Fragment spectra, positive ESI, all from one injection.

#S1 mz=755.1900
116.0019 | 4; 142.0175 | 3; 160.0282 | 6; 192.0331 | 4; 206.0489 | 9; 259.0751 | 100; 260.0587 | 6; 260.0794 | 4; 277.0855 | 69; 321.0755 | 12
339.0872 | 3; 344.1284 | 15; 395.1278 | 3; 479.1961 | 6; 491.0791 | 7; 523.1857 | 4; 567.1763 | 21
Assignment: Not annotated. It comes off at 100 s.

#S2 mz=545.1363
84.0445 | 16 (C4H6NO+); 91.0542 | 6 (C7H7+); 122.0270 | 12 (C3H8NO2S+); 130.0499 | 100 (C5H8NO3+); 177.0329 | 13; 177.9992 | 10; 181.0608 | 6 (C8H9N2O3+); 188.0706 | 11 (C11H10NO2+); 195.0258 | 7; 199.0713 | 17 (C8H11N2O4+)
223.0208 | 13; 231.0435 | 8; 248.0918 | 6 (C13H14NO4+); 265.1183 | 6 (C13H17N2O4+); 289.0306 | 12; 298.0520 | 11; 317.1130 | 18; 470.1047 | 5 (C19H24N3O7S2+ loss of C2H5NO2)
Assignment: Likely formula C21H28N4O9S2 ([M+H]+, ion C21H29N4O9S2+). Likely class: Carboxylic acids and derivatives. It comes off at 102 s.
Candidates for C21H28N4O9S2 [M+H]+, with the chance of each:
NC(CSSCC(NC(=O)CCC(NC(=O)Cc1ccccc1)C(=O)O)C(=O)NCC(=O)O)C(=O)O (in silico) 20%
something else 80%

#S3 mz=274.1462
69.0702 | 3; 93.0699 | 32 (C7H9+); 95.0855 | 12 (C7H11+); 97.0648 | 5 (C6H9O+); 107.0855 | 30 (C8H11+); 109.1012 | 7 (C8H13+); 116.0706 | 3; 122.0270 | 7 (C3H8NO2S+); 135.1168 | 100 (C10H15+); 136.1201 | 5
153.1275 | 16 (C10H17O+)
Assignment: The ion is C13H24NO3S+. It comes off at 105 s.

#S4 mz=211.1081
119.0855 | 4 (C9H11+ loss of CH4N2O3); 123.0917 | 32 (C7H11N2+ loss of C3H4O3); 132.0681 | 4; 133.1012 | 6; 135.0442 | 4 (C8H7O2+ loss of C2H8N2O); 136.0757 | 4 (C8H10NO+ loss of C2H5NO2); 137.1073 | 9 (C8H13N2+ loss of C2H2O3); 140.0342 | 4 (C6H6NO3+ loss of C4H9N); 147.0917 | 78 (C9H11N2+ loss of CH2O2 + H2O); 151.0391 | 41 (C8H7O3+ loss of C2H8N2)
151.0866 | 6 (C8H11N2O+ loss of C2H4O2); 164.1071 | 10; 165.1022 | 87 (C9H13N2O+ loss of CH2O2); 175.0867 | 63 (C10H11N2O+ loss of 2 H2O); 175.1478 | 4; 193.0972 | 68 (C10H13N2O2+ loss of H2O); 194.0576 | 7; 211.1079 | 100 (precursor)
Assignment: Likely formula C10H14N2O3 ([M+H]+, ion C10H15N2O3+). It comes off at 105 s.

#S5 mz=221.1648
69.0702 | 4 (C5H9+); 84.0445 | 4; 86.0965 | 100 (C5H12N+); 91.0542 | 24 (C7H7+); 102.0551 | 3; 103.1230 | 7 (C5H15N2+); 105.0335 | 12 (C7H5O+); 120.0808 | 18 (C8H10N+); 136.0758 | 4; 147.0441 | 24
148.0758 | 4; 175.0868 | 6; 203.0819 | 3; 204.1384 | 48 (C13H18NO+ loss of NH3); 221.1649 | 90 (precursor)
Assignment: Likely formula C13H20N2O ([M+H]+, ion C13H21N2O+). Likely class: Benzene and substituted derivatives. It comes off at 105 s.
Candidates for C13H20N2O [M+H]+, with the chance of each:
N-(5-aminopentyl)-2-phenylacetamide, NCCCCCNC(=O)Cc1ccccc1 (in silico) 23%
something else 77%

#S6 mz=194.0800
69.0703 | 6 (C5H9+); 76.0396 | 61 (C2H6NO2+); 87.0442 | 12 (C4H7O2+); 91.0543 | 100 (C7H7+); 106.0652 | 16 (C7H8N+ loss of C3H4O3); 107.0491 | 6 (C7H7O+ loss of C3H5NO2); 108.0445 | 9 (C6H6NO+ loss of C4H6O2); 110.0600 | 7 (C6H8NO+ loss of C4H4O2); 119.0492 | 13 (C8H7O+ loss of C2H5NO2); 133.0648 | 31 (C9H9O+ loss of CH3NO2)
136.0757 | 7 (C8H10NO+ loss of C2H2O2); 138.0550 | 10 (C7H8NO2+ loss of C3H4O); 148.0757 | 19 (C9H10NO+ loss of CH2O2); 149.0709 | 15; 153.0547 | 7 (C8H9O3+ loss of C2H3N); 166.0864 | 15 (C9H12NO2+ loss of CO); 177.1387 | 7; 194.0810 | 10 (precursor)
Assignment: Likely formula C10H11NO3 ([M+H]+, ion C10H12NO3+). It comes off at 106 s.
Candidates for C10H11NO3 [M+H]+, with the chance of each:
Phenylacetylglycine, O=C(O)CNC(=O)Cc1ccccc1 27%
something else 73%

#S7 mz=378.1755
81.0701 | 5 (C6H9+); 85.0286 | 4 (C4H5O2+); 95.0855 | 4; 100.0757 | 4; 111.0441 | 18 (C6H7O2+); 114.0662 | 22; 121.1012 | 15 (C9H13+); 125.0598 | 5 (C7H9O2+); 141.0183 | 9 (C6H5O4+); 149.0962 | 21 (C10H13O+)
159.0290 | 3; 167.1068 | 100 (C10H15O2+); 168.1103 | 4; 185.0804 | 5 (C9H13O4+); 202.0868 | 4
Assignment: Likely formula C16H24O9 ([M+NH4]+, ion C16H28NO9+). It comes off at 108 s.

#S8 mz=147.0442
84.0445 | 22; 91.0543 | 33 (C7H7+ loss of C2O2); 105.0699 | 4; 119.0492 | 100 (C8H7O+ loss of CO); 119.0854 | 6; 120.0524 | 5; 130.0499 | 19; 147.0441 | 90 (precursor)
Assignment: The ion is C9H7O2+. It comes off at 108 s.

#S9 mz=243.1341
69.0702 | 12 (C5H9+); 83.0605 | 4; 84.0445 | 85 (C4H6NO+); 86.0965 | 100 (C5H12N+); 97.0649 | 4; 101.0711 | 3; 114.0914 | 8 (C6H12NO+); 129.0658 | 42 (C5H9N2O2+); 130.0499 | 55; 132.1019 | 50 (C6H14NO2+)
147.0764 | 9; 169.1338 | 3 (C9H17N2O+ loss of C2H2O3); 197.1284 | 77 (C10H17N2O2+ loss of CH2O2); 198.1314 | 3; 243.1339 | 9 (precursor)
Assignment: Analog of Pyroglutamylvaline (CC(C)C(NC(=O)C1CCC(=O)N1)C(=O)O); mass difference +14.0157, +CH2. So [M+H]+ of C11H18N2O4. The formula is firmer than the structure. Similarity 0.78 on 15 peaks. It comes off at 109 s.

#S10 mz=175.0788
61.0111 | 22 (C2H5S+); 69.0702 | 100 (C5H9+); 73.0651 | 16 (C4H9O+); 86.0965 | 3; 87.0264 | 5 (C4H7S+ loss of C4H8O2); 97.0648 | 13 (C6H9O+ loss of C2H6OS); 115.0754 | 13 (C6H11O2+ loss of C2H4S); 119.0856 | 6; 133.1012 | 8
Assignment: The ion is C8H15O2S+. It comes off at 109 s.

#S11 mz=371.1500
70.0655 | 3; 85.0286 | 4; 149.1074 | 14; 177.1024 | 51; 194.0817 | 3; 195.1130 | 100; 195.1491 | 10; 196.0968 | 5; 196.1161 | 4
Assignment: No annotation. It comes off at 111 s.

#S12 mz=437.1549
85.0285 | 10 (C4H5O2+); 86.0602 | 14 (C4H8NO+); 113.0233 | 3; 120.0809 | 31 (C8H10N+); 131.0340 | 3; 141.0182 | 16 (C6H5O4+); 175.0788 | 4; 215.1182 | 5 (C13H15N2O+); 233.1286 | 4; 261.1233 | 100 (C14H17N2O3+)
261.1575 | 4; 262.1275 | 6
Assignment: Likely formula C20H24N2O9 ([M+H]+, ion C20H25N2O9+). Likely class: Organooxygen compounds. It comes off at 111 s.
Candidates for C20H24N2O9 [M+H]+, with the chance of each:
O=C(O)C1OC(OC2CC3C(=O)NC(Cc4ccccc4)C(=O)N3C2)C(O)C(O)C1O (in silico) 19%
something else 81%

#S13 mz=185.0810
81.0701 | 9 (C6H9+); 83.0493 | 8 (C5H7O+); 85.0285 | 69 (C4H5O2+); 97.0649 | 8 (C6H9O+ loss of C3H4O3); 99.0441 | 10 (C5H7O2+ loss of C4H6O2); 107.0856 | 9 (C8H11+ loss of CH2O4); 109.0285 | 9 (C6H5O2+ loss of C3H8O2); 109.0648 | 12 (C7H9O+ loss of C2H4O3); 121.1012 | 16; 125.0598 | 100 (C7H9O2+ loss of C2H4O2)
125.1073 | 20; 126.0914 | 85; 127.0390 | 24 (C6H7O3+ loss of C3H6O); 139.0755 | 12 (C8H11O2+ loss of CH2O2); 143.1180 | 11; 153.0548 | 11 (C8H9O3+ loss of CH4O); 167.0703 | 16 (C9H11O3+ loss of H2O); 185.0816 | 17 (precursor)
Assignment: The ion is C9H13O4+. It comes off at 111 s.

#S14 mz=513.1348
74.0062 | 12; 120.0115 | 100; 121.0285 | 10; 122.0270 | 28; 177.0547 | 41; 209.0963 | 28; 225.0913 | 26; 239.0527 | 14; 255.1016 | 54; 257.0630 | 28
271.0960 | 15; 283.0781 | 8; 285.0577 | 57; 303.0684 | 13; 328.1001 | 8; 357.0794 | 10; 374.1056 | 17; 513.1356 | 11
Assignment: No confident match or formula. It comes off at 112 s.

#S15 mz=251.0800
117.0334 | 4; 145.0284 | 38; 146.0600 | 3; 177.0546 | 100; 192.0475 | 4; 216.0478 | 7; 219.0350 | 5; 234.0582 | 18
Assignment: Unassigned. It comes off at 118 s.

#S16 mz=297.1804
60.0813 | 15 (C3H10N+); 85.0285 | 29 (C4H5O2+); 136.0757 | 100 (C8H10NO+); 137.0793 | 3; 144.1018 | 4; 154.0863 | 6 (C8H12NO2+); 180.1019 | 14 (C10H14NO2+); 238.1073 | 9 (C12H16NO4+ loss of C3H9N); 297.1802 | 61 (precursor)
Assignment: Best ion formula, uncertain: C15H25N2O4+. Another ion of the same compound would help confirm this. It comes off at 119 s.

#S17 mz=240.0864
126.0549 | 5 (C6H8NO2+); 148.1120 | 4; 152.0705 | 7 (C8H10NO2+ loss of C3H4O3); 165.0547 | 24 (C9H9O3+ loss of C2H5NO2); 175.1232 | 6; 180.0655 | 12 (C9H10NO3+ loss of C2H4O2); 190.0498 | 100 (C10H8NO3+ loss of CH6O2); 191.0532 | 4; 194.0811 | 42 (C10H12NO3+ loss of CH2O2); 194.1169 | 4
208.0605 | 30 (C10H10NO4+ loss of CH4O); 211.1442 | 4; 221.1288 | 3; 222.0762 | 82 (C11H12NO4+ loss of H2O); 223.0790 | 4; 240.0867 | 11 (precursor)
Assignment: The ion is C11H14NO5+. It comes off at 120 s.

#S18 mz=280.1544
60.0812 | 12 (C3H10N+); 82.0653 | 6 (C5H8N+); 84.0809 | 6 (C5H10N+); 85.0285 | 100 (C4H5O2+); 91.0543 | 8 (C7H7+); 98.0600 | 4 (C5H8NO+); 120.0114 | 10; 120.0808 | 4 (C8H10N+); 122.0600 | 7 (C7H8NO+); 130.0499 | 8 (C5H8NO3+)
134.0964 | 5 (C9H12N+); 135.0440 | 12 (C8H7O2+); 146.0964 | 5 (C10H12N+); 148.1120 | 11 (C10H14N+); 175.1229 | 12; 177.0546 | 9 (C10H9O3+); 221.0808 | 9 (C12H13O4+ loss of C3H9N); 280.1534 | 44 (precursor)
Assignment: The ion is C15H22NO4+. Likely class: Fatty Acyls. It comes off at 121 s.

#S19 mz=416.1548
85.0285 | 5 (C4H5O2+); 86.0965 | 6; 103.0390 | 24 (C4H7O3+); 131.0491 | 17 (C9H7O+); 137.0598 | 9 (C8H9O2+); 141.0183 | 4; 156.0770 | 4; 161.0598 | 4 (C10H9O2+); 163.0754 | 60 (C10H11O2+); 177.0908 | 4 (C11H13O2+)
179.1057 | 3; 205.0860 | 21 (C12H13O3+); 221.1308 | 3; 223.0602 | 5 (C11H11O5+); 223.0963 | 100 (C12H15O4+); 224.0995 | 4; 239.1381 | 6; 240.1124 | 7
Assignment: Likely formula C18H22O10 ([M+NH4]+, ion C18H26NO10+). Likely class: Organooxygen compounds. It comes off at 122 s.
Candidates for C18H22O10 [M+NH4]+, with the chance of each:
COc1cc(CC2CCC(=O)O2)ccc1OC1OC(C(=O)O)C(O)C(O)C1O 25%
COc1ccc(CC2CCC(=O)O2)cc1OC1OC(C(=O)O)C(O)C(O)C1O 7%
something else 68%

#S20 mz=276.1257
79.0544 | 5 (C6H7+); 91.0542 | 9 (C7H7+); 93.0699 | 27 (C7H9+); 107.0491 | 8 (C7H7O+); 107.0855 | 7 (C8H11+); 117.0698 | 18 (C9H9+); 121.0648 | 26 (C8H9O+); 135.0804 | 83 (C9H11O+); 145.0647 | 6 (C10H9O+); 153.0910 | 19 (C9H13O2+)
163.0754 | 100 (C10H11O2+); 164.0787 | 4; 181.0859 | 89 (C10H13O3+ loss of C2H9NOS); 182.0895 | 4; 199.0964 | 51 (C10H15O4+ loss of C2H7NS); 213.0580 | 4 (C10H13O3S+ loss of C2H9NO); 259.0996 | 59 (C12H19O4S+ loss of NH3); 276.1252 | 12 (precursor)
Assignment: The ion is C12H22NO4S+. It comes off at 124 s.

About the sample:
Sample origin: Homo sapiens
Mass spectrometer: Q Exactive
Sample metadata: clinical group: healthy; material: urine; method: C18 positive ESI, Q Exactive; extract: methanol
Dataset: Amerindians UrbanizationGradient
